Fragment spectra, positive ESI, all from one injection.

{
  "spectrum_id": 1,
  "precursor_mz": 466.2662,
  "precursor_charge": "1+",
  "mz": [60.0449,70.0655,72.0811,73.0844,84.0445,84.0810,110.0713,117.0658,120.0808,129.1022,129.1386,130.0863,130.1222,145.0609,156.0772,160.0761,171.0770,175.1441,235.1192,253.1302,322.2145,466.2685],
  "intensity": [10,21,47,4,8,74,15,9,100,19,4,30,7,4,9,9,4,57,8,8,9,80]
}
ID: Likely formula C22H35N5O6 ([M+H]+, ion C22H36N5O6+). Confidence 0.90. It comes off at 0.4 min.
Candidates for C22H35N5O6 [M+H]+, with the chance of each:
- CN(C)CCCCC(NC(=O)C(Cc1ccccc1)NC(=O)C(CO)NC(=O)CN)C(=O)O (in silico), p=0.22
- not listed, p=0.78
Fragment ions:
- 466.2685 precursor
- 253.1302 C11H17N4O3+
- 235.1192 C11H15N4O2+
- 175.1441 C8H19N2O2+
- 160.0761 C10H10NO+
- 156.0772 C6H10N3O2+
- 130.1222 C7H16NO+
- 130.0863 C6H12NO2+
- 129.1386 C7H17N2+
- 129.1022 C6H13N2O+
- 120.0808 C8H10N+
- 117.0658 C4H9N2O2+
- 110.0713 C5H8N3+
- 84.0810 C5H10N+
- 84.0445 C4H6NO+
- 72.0811 C4H10N+
- 70.0655 C4H8N+
- 60.0449 C2H6NO+

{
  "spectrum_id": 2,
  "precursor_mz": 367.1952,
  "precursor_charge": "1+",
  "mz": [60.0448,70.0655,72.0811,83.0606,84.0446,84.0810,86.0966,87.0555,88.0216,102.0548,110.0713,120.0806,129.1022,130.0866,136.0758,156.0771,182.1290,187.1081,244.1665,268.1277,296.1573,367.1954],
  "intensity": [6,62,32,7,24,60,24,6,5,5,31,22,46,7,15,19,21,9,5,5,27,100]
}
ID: Likely formula C15H28N4O5 ([M+Na]+, ion C15H28N4NaO5+). This ion alone may not settle the call. Confidence 0.90. It comes off at 0.6 min.
Fragment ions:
- 367.1954 precursor
- 268.1277 C10H19N3NaO4+ (loss of C5H9NO)
- 187.1081 C8H15N2O3+
- 182.1290 C9H16N3O+
- 156.0771 C6H10N3O2+
- 136.0758 C8H10NO+
- 130.0866 C6H12NO2+
- 129.1022 C6H13N2O+
- 120.0806 C8H10N+
- 110.0713 C5H8N3+
- 102.0548 C4H8NO2+
- 87.0555 C3H7N2O+
- 86.0966 C5H12N+
- 84.0810 C5H10N+
- 84.0446 C4H6NO+
- 83.0606 C4H7N2+
- 72.0811 C4H10N+
- 70.0655 C4H8N+
- 60.0448 C2H6NO+

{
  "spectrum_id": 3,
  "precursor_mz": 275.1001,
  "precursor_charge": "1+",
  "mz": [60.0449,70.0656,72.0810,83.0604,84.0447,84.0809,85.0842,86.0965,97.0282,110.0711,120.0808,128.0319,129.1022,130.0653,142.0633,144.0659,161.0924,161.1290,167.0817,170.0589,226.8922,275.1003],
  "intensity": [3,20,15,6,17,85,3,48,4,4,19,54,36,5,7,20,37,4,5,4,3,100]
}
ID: Likely formula C12H16N2O4 ([M+Na]+, ion C12H16N2NaO4+). Likely class: Carboxylic acids and derivatives. Confidence 0.97. It comes off at 0.7 min.
Candidates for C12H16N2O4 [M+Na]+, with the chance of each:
- H-Phe-Ser-OH, NC(Cc1ccccc1)C(=O)NC(CO)C(=O)O, p=0.17
- Ser-phe, NC(CO)C(=O)NC(Cc1ccccc1)C(=O)O, p=0.05
- not listed, p=0.78
Fragment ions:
- 275.1003 precursor
- 167.0817 C8H11N2O2+
- 161.0924 C6H13N2O3+
- 144.0659 C6H10NO3+
- 142.0633 C8H9NNa+
- 130.0653 C9H8N+
- 129.1022 C6H13N2O+
- 128.0319 C3H7NNaO3+
- 120.0808 C8H10N+
- 97.0282 C5H5O2+
- 86.0965 C5H12N+
- 84.0809 C5H10N+
- 84.0447 C4H6NO+
- 83.0604 C4H7N2+
- 72.0810 C4H10N+
- 70.0656 C4H8N+

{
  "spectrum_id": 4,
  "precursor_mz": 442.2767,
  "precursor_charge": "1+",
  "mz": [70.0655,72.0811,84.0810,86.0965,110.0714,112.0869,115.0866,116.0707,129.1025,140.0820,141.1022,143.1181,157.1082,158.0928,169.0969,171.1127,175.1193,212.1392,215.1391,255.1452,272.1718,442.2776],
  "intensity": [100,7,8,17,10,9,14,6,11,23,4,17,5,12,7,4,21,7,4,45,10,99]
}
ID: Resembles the [M+H]+ spectrum of a known compound (CCC(C)C(N)C(=O)N1CCCC1C(=O)NC(CCCN=C(N)N)C(=O)O, m/z 385.2558); the precursor differs by +C2H3NO. Ion C19H36N7O5+, neutral C19H35N7O5. The scaffold is a hypothesis. It comes off at 0.5 min.
Fragment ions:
- 442.2776 precursor
- 272.1718 C11H22N5O3+
- 255.1452 C11H19N4O3+
- 215.1391 C10H19N2O3+
- 212.1392 C10H18N3O2+
- 175.1193 C6H15N4O2+
- 169.0969 C8H13N2O2+
- 158.0928 C6H12N3O2+
- 157.1082 C6H13N4O+
- 143.1181 C7H15N2O+
- 141.1022 C7H13N2O+
- 140.0820 C6H10N3O+
- 129.1025 C6H13N2O+
- 116.0707 C5H10NO2+
- 115.0866 C5H11N2O+
- 112.0869 C5H10N3+
- 110.0714 C5H8N3+
- 86.0965 C5H12N+
- 84.0810 C5H10N+
- 72.0811 C4H10N+
- 70.0655 C4H8N+

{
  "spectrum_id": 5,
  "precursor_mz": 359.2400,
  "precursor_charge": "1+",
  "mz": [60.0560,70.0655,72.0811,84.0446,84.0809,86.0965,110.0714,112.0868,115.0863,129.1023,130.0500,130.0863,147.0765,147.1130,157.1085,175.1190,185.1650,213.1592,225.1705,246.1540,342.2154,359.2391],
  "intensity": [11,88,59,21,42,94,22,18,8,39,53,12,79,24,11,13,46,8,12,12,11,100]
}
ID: Likely formula C15H30N6O4 ([M+H]+, ion C15H31N6O4+). Confidence 0.92. It comes off at 0.4 min.
Candidates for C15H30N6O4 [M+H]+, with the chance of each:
- Arg-Leu-Ala, CC(C)CC(NC(=O)C(N)CCCN=C(N)N)C(=O)NC(C)C(=O)O, p=0.16
- Arg-Ile-Ala, CCC(C)C(NC(=O)C(N)CCCN=C(N)N)C(=O)NC(C)C(=O)O, p=0.09
- not listed, p=0.75
Fragment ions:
- 359.2391 precursor
- 225.1705 C11H21N4O+
- 213.1592 C11H21N2O2+
- 185.1650 C10H21N2O+
- 175.1190 C6H15N4O2+
- 157.1085 C6H13N4O+
- 147.1130 C6H15N2O2+
- 147.0765 C5H11N2O3+
- 130.0863 C6H12NO2+
- 130.0500 C5H8NO3+
- 129.1023 C6H13N2O+
- 115.0863 C5H11N2O+
- 112.0868 C5H10N3+
- 110.0714 C5H8N3+
- 86.0965 C5H12N+
- 84.0809 C5H10N+
- 84.0446 C4H6NO+
- 72.0811 C4H10N+
- 70.0655 C4H8N+

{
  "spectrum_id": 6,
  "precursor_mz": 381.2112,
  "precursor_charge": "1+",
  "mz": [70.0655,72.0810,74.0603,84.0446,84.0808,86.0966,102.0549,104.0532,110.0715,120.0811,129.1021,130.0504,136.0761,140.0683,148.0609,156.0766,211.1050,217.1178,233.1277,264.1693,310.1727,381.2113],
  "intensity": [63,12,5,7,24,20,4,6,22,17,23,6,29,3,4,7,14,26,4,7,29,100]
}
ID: Likely formula C16H30N4O5 ([M+Na]+, ion C16H30N4NaO5+). Likely class: Polypeptides. This ion alone may not settle the call. Confidence 0.92. It comes off at 0.6 min.
Fragment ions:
- 381.2113 precursor
- 264.1693 C12H23N3NaO2+
- 233.1277 C13H17N2O2+
- 217.1178 C9H17N2O4+
- 211.1050 C8H16N2NaO3+
- 156.0766 C6H10N3O2+
- 148.0609 C5H10NO4+
- 140.0683 C5H11NNaO2+
- 136.0761 C8H10NO+
- 130.0504 C5H8NO3+
- 129.1021 C6H13N2O+
- 120.0811 C8H10N+
- 110.0715 C5H8N3+
- 102.0549 C4H8NO2+
- 86.0966 C5H12N+
- 84.0808 C5H10N+
- 84.0446 C4H6NO+
- 74.0603 C3H8NO+
- 72.0810 C4H10N+
- 70.0655 C4H8N+

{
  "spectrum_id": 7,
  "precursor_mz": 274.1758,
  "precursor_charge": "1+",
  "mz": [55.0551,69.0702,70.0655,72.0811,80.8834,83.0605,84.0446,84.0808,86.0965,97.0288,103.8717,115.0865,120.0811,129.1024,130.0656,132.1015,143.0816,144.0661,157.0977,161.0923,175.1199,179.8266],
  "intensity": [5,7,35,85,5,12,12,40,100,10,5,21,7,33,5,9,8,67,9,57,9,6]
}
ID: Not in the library, but it fragments like isoleucyl-lysine (CCC(C)C(N)C(=O)NC(CCCCN)C(=O)O) offset by +13.9793 = +O -H2. Likely C12H23N3O4, observed as [M+H]+. Treat the relationship as a lead only. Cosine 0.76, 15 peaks. It comes off at 0.8 min.
Fragment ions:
- 161.0923 C6H13N2O3+
- 157.0977 C7H13N2O2+
- 144.0661 C6H10NO3+
- 143.0816 C6H11N2O2+
- 132.1015 C6H14NO2+
- 130.0656 C9H8N+
- 129.1024 C6H13N2O+
- 120.0811 C8H10N+
- 115.0865 C5H11N2O+
- 86.0965 C5H12N+
- 84.0808 C5H10N+
- 84.0446 C4H6NO+
- 72.0811 C4H10N+
- 70.0655 C4H8N+
- 69.0702 C5H9+

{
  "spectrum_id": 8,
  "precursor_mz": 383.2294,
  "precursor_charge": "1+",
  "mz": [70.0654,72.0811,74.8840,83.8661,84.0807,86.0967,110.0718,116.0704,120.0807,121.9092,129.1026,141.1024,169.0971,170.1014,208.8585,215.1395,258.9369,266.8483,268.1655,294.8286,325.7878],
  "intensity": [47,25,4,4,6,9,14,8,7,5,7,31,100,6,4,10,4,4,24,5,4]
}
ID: Likely formula C18H30N4O5 ([M+H]+, ion C18H31N4O5+). Likely class: Polypeptides. Confidence 0.94. It comes off at 1.7 min.
Candidates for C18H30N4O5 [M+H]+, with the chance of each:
- CC(N)C(=O)N1CCCC1C(=O)NC(C(=O)N1CCCC1C(=O)O)C(C)C (in silico), p=0.20
- not listed, p=0.80
Fragment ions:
- 268.1655 C13H22N3O3+
- 215.1395 C10H19N2O3+
- 169.0971 C8H13N2O2+
- 141.1024 C7H13N2O+
- 129.1026 C6H13N2O+
- 120.0807 C8H10N+
- 116.0704 C5H10NO2+
- 110.0718 C5H8N3+
- 86.0967 C5H12N+
- 84.0807 C5H10N+
- 72.0811 C4H10N+
- 70.0654 C4H8N+

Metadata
Sample origin: Mus musculus
Acquired on: Q Exactive
Extract: methanol-water (1:1)
Method: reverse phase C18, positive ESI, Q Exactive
Study: ABX 3D Mouse Plates 1-16
